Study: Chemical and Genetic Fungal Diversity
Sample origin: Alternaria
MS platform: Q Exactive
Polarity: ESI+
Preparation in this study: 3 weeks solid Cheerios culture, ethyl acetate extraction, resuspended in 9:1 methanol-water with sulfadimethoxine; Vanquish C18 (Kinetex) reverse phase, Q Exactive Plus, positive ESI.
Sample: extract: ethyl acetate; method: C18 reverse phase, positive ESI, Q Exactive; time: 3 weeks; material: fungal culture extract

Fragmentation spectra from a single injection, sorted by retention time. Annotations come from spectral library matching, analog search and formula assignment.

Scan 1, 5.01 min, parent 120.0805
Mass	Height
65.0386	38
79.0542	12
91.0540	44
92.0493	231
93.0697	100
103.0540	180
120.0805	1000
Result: The ion is C8H10N+.
Peak assignments: 65.0386: C5H5+ loss of C3H5N; 79.0542: C6H7+ loss of C2H3N; 91.0540: C7H7+ loss of CH3N; 92.0493: C6H6N+ loss of C2H4; 93.0697: C7H9+ loss of HCN; 103.0540: C8H7+ loss of NH3; 120.0805: C8H10N+ (precursor)

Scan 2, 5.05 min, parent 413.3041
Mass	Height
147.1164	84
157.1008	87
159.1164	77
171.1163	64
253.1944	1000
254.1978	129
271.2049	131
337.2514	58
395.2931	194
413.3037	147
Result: Level 3: related to the [M+H-H2O]+ ion of diosgenin, CC1CCC2(OC1)OC1CC3C4CC=C5CC(O)CCC5(C)C4CCC3(C)C1C2C, with +O (+15.9949 Da). 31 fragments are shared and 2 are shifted. That gives C27H41O3+. The formula is firmer than the structure.
Peak assignments: 147.1164: C11H15+; 157.1008: C12H13+; 159.1164: C12H15+; 171.1163: C13H15+; 253.1944: C19H25+ loss of C8H16O3; 271.2049: C19H27O+ loss of C8H14O2; 395.2931: C27H39O2+ loss of H2O; 413.3037: C27H41O3+ (precursor)

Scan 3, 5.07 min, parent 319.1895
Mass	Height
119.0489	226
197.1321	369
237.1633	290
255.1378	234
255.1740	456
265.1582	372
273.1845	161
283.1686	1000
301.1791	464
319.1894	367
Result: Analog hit: Scalesin | C=C1C(=O)OC2C1CCC(=C)C1CCC(O)(CO)C12 | [M+H]+ | delta +54.0470 | +C4H6. (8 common, 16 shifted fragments) That gives C19H26O4 ([M+H]+). Treat the relationship as a lead only.
Peak assignments: 197.1321: C15H17+ loss of C4H10O4; 237.1633: C18H21+ loss of CH6O4; 255.1378: C17H19O2+ loss of C2H8O2; 255.1740: C18H23O+ loss of CH2O2 + H2O; 265.1582: C19H21O+ loss of 3 H2O; 273.1845: C18H25O2+ loss of CH2O2; 283.1686: C19H23O2+ loss of 2 H2O; 301.1791: C19H25O3+ loss of H2O; 319.1894: C19H27O4+ (precursor)

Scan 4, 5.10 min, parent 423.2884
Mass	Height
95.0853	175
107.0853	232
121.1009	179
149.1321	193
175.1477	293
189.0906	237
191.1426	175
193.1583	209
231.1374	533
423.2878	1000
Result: The ion is C28H39O3+.
Peak assignments: 95.0853: C7H11+; 107.0853: C8H11+; 149.1321: C11H17+; 175.1477: C13H19+; 189.0906: C12H13O2+; 191.1426: C13H19O+; 193.1583: C13H21O+; 231.1374: C15H19O2+ loss of C13H20O; 423.2878: C28H39O3+ (precursor)

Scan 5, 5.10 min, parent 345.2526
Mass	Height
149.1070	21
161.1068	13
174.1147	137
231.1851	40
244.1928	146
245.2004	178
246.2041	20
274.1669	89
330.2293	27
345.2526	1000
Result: C21H33N2O2+; most likely C21H32N2O2 as [M+H]+. No structure assigned.
Peak assignments: 149.1070: C9H13N2+ loss of C12H20O2; 161.1068: C10H13N2+ loss of C11H20O2; 174.1147: C11H14N2+•; 231.1851: C15H23N2+ loss of C6H10O2; 244.1928: C16H24N2+•; 245.2004: C16H25N2+ loss of C5H8O2; 274.1669: C16H22N2O2+•; 330.2293: C20H30N2O2+•; 345.2526: C21H33N2O2+ (precursor)

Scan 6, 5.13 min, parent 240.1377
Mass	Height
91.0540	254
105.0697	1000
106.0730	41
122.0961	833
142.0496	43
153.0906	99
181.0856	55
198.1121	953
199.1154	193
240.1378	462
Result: C16H18NO+; most likely C16H17NO as [M+H]+. No structure assigned.
Peak assignments: 91.0540: C7H7+ loss of C9H11NO; 105.0697: C8H9+ loss of C8H9NO; 122.0961: C8H12N+ loss of C8H6O; 240.1378: C16H18NO+ (precursor)
Ranked candidates for C16H17NO [M+H]+: 13% 2-phenyl-N-(2-phenylethyl)acetamide, O=C(Cc1ccccc1)NCCc1ccccc1; 87% something else

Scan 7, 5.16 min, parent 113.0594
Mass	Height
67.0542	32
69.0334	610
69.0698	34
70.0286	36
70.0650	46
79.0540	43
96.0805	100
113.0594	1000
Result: The ion is C6H9O2+.
Peak assignments: 67.0542: C5H7+ loss of CH2O2; 69.0334: C4H5O+ loss of C2H4O; 69.0698: C5H9+ loss of CO2; 113.0594: C6H9O2+ (precursor)
Ranked candidates for C6H10O3 [M+H-H2O]+: 39% (Hydroxyethyl)methacrylate, C=C(C)C(=O)OCCO; 61% something else

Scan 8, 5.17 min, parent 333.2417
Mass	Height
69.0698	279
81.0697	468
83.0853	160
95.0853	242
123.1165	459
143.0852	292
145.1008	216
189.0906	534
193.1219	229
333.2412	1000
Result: Level 3: related to FA 20:4, with +CO (+27.9949 Da). (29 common, 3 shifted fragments) That gives C21H32O3 ([M+H]+). Treat the relationship as a lead only.
Peak assignments: 69.0698: C5H9+; 81.0697: C6H9+; 83.0853: C6H11+; 95.0853: C7H11+; 123.1165: C9H15+; 145.1008: C11H13+ loss of C10H20O3; 189.0906: C12H13O2+ loss of C9H20O; 193.1219: C12H17O2+ loss of C9H16O; 333.2412: C21H33O3+ (precursor)

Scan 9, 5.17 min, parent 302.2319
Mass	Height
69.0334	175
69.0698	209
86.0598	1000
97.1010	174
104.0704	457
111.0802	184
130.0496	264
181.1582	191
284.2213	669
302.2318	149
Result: C16H32NO4+; most likely C16H31NO4 as [M+H]+. No structure assigned. Class: Carboxylic acids and derivatives.
Peak assignments: 69.0334: C4H5O+; 69.0698: C5H9+; 86.0598: C4H8NO+; 97.1010: C7H13+; 104.0704: C4H10NO2+ loss of C12H22O2; 111.0802: C7H11O+ loss of C9H21NO3; 130.0496: C5H8NO3+ loss of C11H24O; 181.1582: C12H21O+ loss of C4H11NO3; 284.2213: C16H30NO3+ loss of H2O; 302.2318: C16H32NO4+ (precursor)

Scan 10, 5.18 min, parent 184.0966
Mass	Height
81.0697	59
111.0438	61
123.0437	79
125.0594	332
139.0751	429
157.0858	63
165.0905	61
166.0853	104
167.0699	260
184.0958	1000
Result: C9H14NO3+; most likely C9H13NO3 as [M+H]+. No structure assigned.
Peak assignments: 81.0697: C6H9+ loss of C3H5NO3; 111.0438: C6H7O2+ loss of C3H7NO; 123.0437: C7H7O2+ loss of C2H7NO; 125.0594: C7H9O2+ loss of C2H5NO; 139.0751: C8H11O2+ loss of CH3NO; 157.0858: C8H13O3+ loss of HCN; 166.0853: C9H12NO2+ loss of H2O; 167.0699: C9H11O3+ loss of NH3; 184.0958: C9H14NO3+ (precursor)
Ranked candidates for C9H13NO3 [M+H]+: 20% 3-Aipta, CC(=O)C1=C(O)C(C(C)C)NC1=O; 80% something else

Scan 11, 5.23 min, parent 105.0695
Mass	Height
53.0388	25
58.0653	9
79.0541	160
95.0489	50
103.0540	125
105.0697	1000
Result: The ion is C8H9+.
Peak assignments: 53.0388: C4H5+ loss of C4H4; 79.0541: C6H7+ loss of C2H2; 105.0697: C8H9+ (precursor)

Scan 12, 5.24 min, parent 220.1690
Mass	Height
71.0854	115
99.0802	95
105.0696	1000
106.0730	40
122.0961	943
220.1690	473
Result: C14H22NO+; most likely C14H21NO as [M+H]+. No structure assigned. Class: Fatty Acyls.
Peak assignments: 71.0854: C5H11+ loss of C9H11NO; 99.0802: C6H11O+ loss of C8H11N; 105.0696: C8H9+ loss of C6H13NO; 122.0961: C8H12N+ loss of C6H10O; 220.1690: C14H22NO+ (precursor)
Ranked candidates for C14H21NO [M+H]+: 13% 3-methyl-N-(2-phenylethyl)pentanamide, CCC(C)CC(=O)NCCc1ccccc1; 9% Phenylethylamide 219.2, CCCCCC(=O)NCCc1ccccc1; 78% something else

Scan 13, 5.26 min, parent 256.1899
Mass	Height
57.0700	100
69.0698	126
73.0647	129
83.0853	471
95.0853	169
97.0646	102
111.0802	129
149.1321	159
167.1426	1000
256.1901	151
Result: The ion is C14H26NO3+.
Peak assignments: 57.0700: C4H9+ loss of C10H17NO3; 69.0698: C5H9+ loss of C9H17NO3; 73.0647: C4H9O+ loss of C10H17NO2; 83.0853: C6H11+ loss of C8H15NO3; 95.0853: C7H11+ loss of C7H15NO3; 97.0646: C6H9O+ loss of C8H17NO2; 111.0802: C7H11O+ loss of C7H15NO2; 149.1321: C11H17+ loss of C3H9NO3; 167.1426: C11H19O+ loss of C3H7NO2; 256.1901: C14H26NO3+ (precursor)

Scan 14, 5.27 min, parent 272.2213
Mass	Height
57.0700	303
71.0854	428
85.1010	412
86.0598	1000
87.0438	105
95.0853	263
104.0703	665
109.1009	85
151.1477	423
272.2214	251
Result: The ion is C15H30NO3+. Class: Carboxylic acids and derivatives.
Peak assignments: 57.0700: C4H9+; 71.0854: C5H11+; 85.1010: C6H13+ loss of C9H17NO3; 86.0598: C4H8NO+ loss of C11H22O2; 87.0438: C4H7O2+ loss of C11H23NO; 95.0853: C7H11+ loss of C8H19NO3; 104.0703: C4H10NO2+ loss of C11H20O; 109.1009: C8H13+ loss of C7H17NO3; 151.1477: C11H19+ loss of C4H11NO3; 272.2214: C15H30NO3+ (precursor)

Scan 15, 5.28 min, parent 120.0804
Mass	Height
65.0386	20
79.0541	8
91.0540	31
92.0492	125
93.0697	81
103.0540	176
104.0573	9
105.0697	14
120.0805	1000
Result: The ion is C8H10N+.
Peak assignments: 65.0386: C5H5+ loss of C3H5N; 79.0541: C6H7+ loss of C2H3N; 91.0540: C7H7+ loss of CH3N; 92.0492: C6H6N+ loss of C2H4; 93.0697: C7H9+ loss of HCN; 103.0540: C8H7+ loss of NH3; 120.0805: C8H10N+ (precursor)

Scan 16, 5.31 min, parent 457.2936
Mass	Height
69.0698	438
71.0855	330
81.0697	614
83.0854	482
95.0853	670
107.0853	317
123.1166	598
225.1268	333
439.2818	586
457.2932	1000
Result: The ion is C28H41O5+. Class: Steroids and steroid derivatives.
Peak assignments: 69.0698: C5H9+; 71.0855: C5H11+; 81.0697: C6H9+; 83.0854: C6H11+; 95.0853: C7H11+; 107.0853: C8H11+; 123.1166: C9H15+; 225.1268: C16H17O+; 439.2818: C28H39O4+ loss of H2O; 457.2932: C28H41O5+ (precursor)

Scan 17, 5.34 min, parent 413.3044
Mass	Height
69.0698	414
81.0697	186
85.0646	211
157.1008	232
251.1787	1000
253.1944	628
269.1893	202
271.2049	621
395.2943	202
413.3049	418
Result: The ion is C27H41O3+.
Peak assignments: 69.0698: C5H9+; 81.0697: C6H9+; 85.0646: C5H9O+; 157.1008: C12H13+; 251.1787: C19H23+ loss of C8H18O3; 253.1944: C19H25+ loss of C8H16O3; 269.1893: C19H25O+ loss of C8H16O2; 271.2049: C19H27O+ loss of C8H14O2; 395.2943: C27H39O2+ loss of H2O; 413.3049: C27H41O3+ (precursor)

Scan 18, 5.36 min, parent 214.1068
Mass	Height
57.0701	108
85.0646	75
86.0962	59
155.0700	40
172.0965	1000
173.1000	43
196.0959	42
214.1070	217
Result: The ion is C10H16NO4+.
Peak assignments: 57.0701: C4H9+ loss of C6H7NO4; 85.0646: C5H9O+ loss of C5H7NO3; 86.0962: C5H12N+ loss of C5H4O4; 155.0700: C8H11O3+ loss of C2H5NO; 172.0965: C8H14NO3+ loss of C2H2O; 196.0959: C10H14NO3+ loss of H2O; 214.1070: C10H16NO4+ (precursor)

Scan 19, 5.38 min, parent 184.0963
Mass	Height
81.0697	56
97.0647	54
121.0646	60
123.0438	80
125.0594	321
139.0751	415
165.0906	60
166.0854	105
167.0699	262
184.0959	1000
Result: The ion is C9H14NO3+.
Peak assignments: 81.0697: C6H9+ loss of C3H5NO3; 97.0647: C6H9O+ loss of C3H5NO2; 121.0646: C8H9O+ loss of CH5NO2; 123.0438: C7H7O2+ loss of C2H7NO; 125.0594: C7H9O2+ loss of C2H5NO; 139.0751: C8H11O2+ loss of CH3NO; 166.0854: C9H12NO2+ loss of H2O; 167.0699: C9H11O3+ loss of NH3; 184.0959: C9H14NO3+ (precursor)

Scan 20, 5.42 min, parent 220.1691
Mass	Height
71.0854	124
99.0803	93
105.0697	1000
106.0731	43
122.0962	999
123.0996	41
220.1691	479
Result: C14H22NO+; most likely C14H21NO as [M+H]+. No structure assigned.
Peak assignments: 71.0854: C5H11+ loss of C9H11NO; 99.0803: C6H11O+ loss of C8H11N; 105.0697: C8H9+ loss of C6H13NO; 122.0962: C8H12N+ loss of C6H10O; 220.1691: C14H22NO+ (precursor)
Ranked candidates for C14H21NO [M+H]+: 13% 3-methyl-N-(2-phenylethyl)pentanamide, CCC(C)CC(=O)NCCc1ccccc1; 9% Phenylethylamide 219.2, CCCCCC(=O)NCCc1ccccc1; 78% something else

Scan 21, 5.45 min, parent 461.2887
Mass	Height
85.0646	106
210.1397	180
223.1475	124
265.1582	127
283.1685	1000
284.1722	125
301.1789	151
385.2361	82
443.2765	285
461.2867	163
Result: The ion is C27H41O6+.
Peak assignments: 85.0646: C5H9O+; 210.1397: C16H18+•; 223.1475: C17H19+; 283.1685: C19H23O2+ loss of C8H18O4; 301.1789: C19H25O3+ loss of C8H16O3; 385.2361: C24H33O4+ loss of C3H8O2; 461.2867: C27H41O6+ (precursor)

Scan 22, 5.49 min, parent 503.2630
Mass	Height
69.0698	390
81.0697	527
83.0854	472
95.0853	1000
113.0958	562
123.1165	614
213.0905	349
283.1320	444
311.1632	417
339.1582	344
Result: Ion formula probably C28H39O8+.
Peak assignments: 69.0698: C5H9+; 81.0697: C6H9+; 83.0854: C6H11+; 95.0853: C7H11+; 113.0958: C7H13O+; 123.1165: C9H15+; 213.0905: C14H13O2+; 283.1320: C18H19O3+; 311.1632: C20H23O3+ loss of C8H16O5; 339.1582: C21H23O4+ loss of C7H16O4

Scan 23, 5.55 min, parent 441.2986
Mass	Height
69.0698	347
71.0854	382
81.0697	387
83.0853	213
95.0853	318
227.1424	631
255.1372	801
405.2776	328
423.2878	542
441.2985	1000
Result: The ion is C28H41O4+.
Peak assignments: 69.0698: C5H9+; 71.0854: C5H11+; 81.0697: C6H9+; 83.0853: C6H11+; 95.0853: C7H11+; 227.1424: C16H19O+; 255.1372: C17H19O2+ loss of C11H22O2; 405.2776: C28H37O2+ loss of 2 H2O; 423.2878: C28H39O3+ loss of H2O; 441.2985: C28H41O4+ (precursor)

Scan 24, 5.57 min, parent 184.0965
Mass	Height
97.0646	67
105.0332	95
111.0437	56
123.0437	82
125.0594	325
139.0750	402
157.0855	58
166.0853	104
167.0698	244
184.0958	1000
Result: C9H14NO3+; most likely C9H13NO3 as [M+H]+. No structure assigned.
Peak assignments: 97.0646: C6H9O+ loss of C3H5NO2; 105.0332: C7H5O+ loss of C2H9NO2; 111.0437: C6H7O2+ loss of C3H7NO; 123.0437: C7H7O2+ loss of C2H7NO; 125.0594: C7H9O2+ loss of C2H5NO; 139.0750: C8H11O2+ loss of CH3NO; 157.0855: C8H13O3+ loss of HCN; 166.0853: C9H12NO2+ loss of H2O; 167.0698: C9H11O3+ loss of NH3; 184.0958: C9H14NO3+ (precursor)
Ranked candidates for C9H13NO3 [M+H]+: 20% 3-Aipta, CC(=O)C1=C(O)C(C(C)C)NC1=O; 80% something else

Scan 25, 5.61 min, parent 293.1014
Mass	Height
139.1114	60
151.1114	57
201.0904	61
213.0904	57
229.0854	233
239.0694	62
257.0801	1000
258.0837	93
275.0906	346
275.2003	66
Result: Level 3: C15H16O6 | [M+H]+ | Altenuene or isomer | COc1cc(O)c2c(c1)C1=CC(O)C(O)CC1(C)OC2=O.
Peak assignments: 201.0904: C13H13O2+ loss of C2H4O4; 213.0904: C14H13O2+ loss of CH4O4; 229.0854: C14H13O3+ loss of CH2O2 + H2O; 239.0694: C15H11O3+ loss of 3 H2O; 257.0801: C15H13O4+ loss of 2 H2O; 275.0906: C15H15O5+ loss of H2O

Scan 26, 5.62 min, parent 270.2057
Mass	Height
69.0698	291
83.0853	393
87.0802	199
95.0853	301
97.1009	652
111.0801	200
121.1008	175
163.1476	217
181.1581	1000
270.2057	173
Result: The ion is C15H28NO3+.
Peak assignments: 69.0698: C5H9+; 83.0853: C6H11+ loss of C9H17NO3; 87.0802: C5H11O+ loss of C10H17NO2; 95.0853: C7H11+ loss of C8H17NO3; 97.1009: C7H13+ loss of C8H15NO3; 111.0801: C7H11O+ loss of C8H17NO2; 163.1476: C12H19+ loss of C3H9NO3; 181.1581: C12H21O+ loss of C3H7NO2; 270.2057: C15H28NO3+ (precursor)

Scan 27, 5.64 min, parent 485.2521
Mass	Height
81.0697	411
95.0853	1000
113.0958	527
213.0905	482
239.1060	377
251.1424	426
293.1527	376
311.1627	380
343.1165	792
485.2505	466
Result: Ion formula probably C28H37O7+.
Peak assignments: 81.0697: C6H9+; 95.0853: C7H11+; 113.0958: C7H13O+; 213.0905: C14H13O2+; 239.1060: C16H15O2+; 251.1424: C18H19O+; 293.1527: C20H21O2+ loss of C8H16O5; 311.1627: C20H23O3+ loss of C8H14O4; 343.1165: C19H19O6+ loss of C9H18O; 485.2505: C28H37O7+ (precursor)

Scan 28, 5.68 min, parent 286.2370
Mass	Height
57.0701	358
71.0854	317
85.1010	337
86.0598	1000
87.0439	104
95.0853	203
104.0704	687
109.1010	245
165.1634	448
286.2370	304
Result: The ion is C16H32NO3+. Class: Carboxylic acids and derivatives.
Peak assignments: 57.0701: C4H9+; 71.0854: C5H11+; 85.1010: C6H13+; 86.0598: C4H8NO+; 87.0439: C4H7O2+ loss of C12H25NO; 95.0853: C7H11+ loss of C9H21NO3; 104.0704: C4H10NO2+ loss of C12H22O; 109.1010: C8H13+ loss of C8H19NO3; 165.1634: C12H21+ loss of C4H11NO3; 286.2370: C16H32NO3+ (precursor)

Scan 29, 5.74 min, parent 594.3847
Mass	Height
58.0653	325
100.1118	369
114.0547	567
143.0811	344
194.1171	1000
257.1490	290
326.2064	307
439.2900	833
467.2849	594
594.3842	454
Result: C30H52N5O7+; most likely C30H51N5O7 as [M+H]+. No structure assigned.
Peak assignments: 58.0653: C3H8N+; 100.1118: C6H14N+; 114.0547: C5H8NO2+; 143.0811: C6H11N2O2+; 194.1171: C11H16NO2+; 257.1490: C12H21N2O4+; 326.2064: C16H28N3O4+; 439.2900: C22H39N4O5+ loss of C8H13NO2; 467.2849: C23H39N4O6+ loss of C7H13NO; 594.3842: C30H52N5O7+ (precursor)

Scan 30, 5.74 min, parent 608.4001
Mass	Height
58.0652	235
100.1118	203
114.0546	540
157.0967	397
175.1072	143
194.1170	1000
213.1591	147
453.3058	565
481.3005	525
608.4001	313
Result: C31H54N5O7+; most likely C31H53N5O7 as [M+H]+. No structure assigned. Class: Peptidomimetics.
Peak assignments: 58.0652: C3H8N+; 100.1118: C6H14N+; 114.0546: C5H8NO2+; 157.0967: C7H13N2O2+; 175.1072: C7H15N2O3+; 194.1170: C11H16NO2+; 213.1591: C11H21N2O2+; 453.3058: C23H41N4O5+ loss of C8H13NO2; 481.3005: C24H41N4O6+ loss of C7H13NO; 608.4001: C31H54N5O7+ (precursor)
Ranked candidates for C31H53N5O7 [M+H]+: 7% CCC(C)C1NC(=O)C2CCCN2C(=O)C(C(C)CC)OC(=O)CCNC(=O)C(C)N(C)C(=O)C(C(C)CC)N(C)C1=O; 6% CCC(C)C1N=C(O)C2CCCN2C(=O)C(CC(C)C)OC(=O)CCN=C(O)C(C)N(C)C(=O)C(C(C)CC)N(C)C1=O; 87% something else
